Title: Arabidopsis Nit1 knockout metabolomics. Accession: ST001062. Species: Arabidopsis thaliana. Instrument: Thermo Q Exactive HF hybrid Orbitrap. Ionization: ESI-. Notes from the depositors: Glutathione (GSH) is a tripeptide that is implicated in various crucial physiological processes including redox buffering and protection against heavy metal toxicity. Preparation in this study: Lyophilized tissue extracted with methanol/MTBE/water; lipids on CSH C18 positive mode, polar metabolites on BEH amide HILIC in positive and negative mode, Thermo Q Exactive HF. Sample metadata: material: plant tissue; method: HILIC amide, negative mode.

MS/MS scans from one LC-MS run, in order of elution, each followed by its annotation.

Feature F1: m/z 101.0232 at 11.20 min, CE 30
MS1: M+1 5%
vs over 50%: 59.013 [C2H3O2-]	73.028 [C3H5O2-]	101.023 [precursor] | m 5 to 20%: 52.001	71.013 [C3H3O2-]
Call: Composition C4H5O3-; not identified further.

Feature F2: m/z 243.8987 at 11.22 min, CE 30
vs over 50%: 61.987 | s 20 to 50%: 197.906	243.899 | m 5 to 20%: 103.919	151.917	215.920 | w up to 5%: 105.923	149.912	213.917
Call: Unknown.

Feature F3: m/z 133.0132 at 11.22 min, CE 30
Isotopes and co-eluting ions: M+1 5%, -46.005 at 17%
vs over 50%: 71.012 [C3H3O2-]	115.003 [C4H3O4-] | s 20 to 50%: 133.014 [precursor] | m 5 to 20%: 58.038	72.992 [C2HO3-]
Call: Composition C4H5O5-; not identified further.

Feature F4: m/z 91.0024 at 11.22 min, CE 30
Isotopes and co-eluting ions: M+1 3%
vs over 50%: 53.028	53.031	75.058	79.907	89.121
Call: Not annotated.

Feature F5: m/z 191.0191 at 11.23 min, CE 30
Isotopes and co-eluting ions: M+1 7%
vs over 50%: 111.008 [C5H3O3-] | s 20 to 50%: 85.028 [C4H5O2-]	87.007 [C3H3O3-]	102.948 | m 5 to 20%: 129.018 [C5H5O4-]	146.938	191.019 [precursor] | w up to 5%: 57.033 [C3H5O-]
Call: [M-H]- of Citric acid (C6H8O7); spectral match. OC(=O)C(O)(CC(=O)O)CC(=O)O. (Carboxylic acids and derivatives)

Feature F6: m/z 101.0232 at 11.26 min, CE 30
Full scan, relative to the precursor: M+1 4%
vs over 50%: 59.013 [C2H3O2-]	73.028 [C3H5O2-]	101.023 [precursor] | m 5 to 20%: 71.013 [C3H3O2-]
Call: Composition C4H5O3-; not identified further.

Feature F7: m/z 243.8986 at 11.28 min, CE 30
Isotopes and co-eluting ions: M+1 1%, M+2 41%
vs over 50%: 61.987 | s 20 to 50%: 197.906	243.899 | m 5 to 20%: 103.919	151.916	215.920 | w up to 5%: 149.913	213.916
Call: Unknown.

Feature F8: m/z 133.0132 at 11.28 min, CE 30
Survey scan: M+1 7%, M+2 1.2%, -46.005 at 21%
vs over 50%: 71.013 [C3H3O2-]	115.003 [C4H3O4-] | s 20 to 50%: 133.014 [precursor] | m 5 to 20%: 50.030	70.989	80.997
Call: Composition C4H5O5-; not identified further.
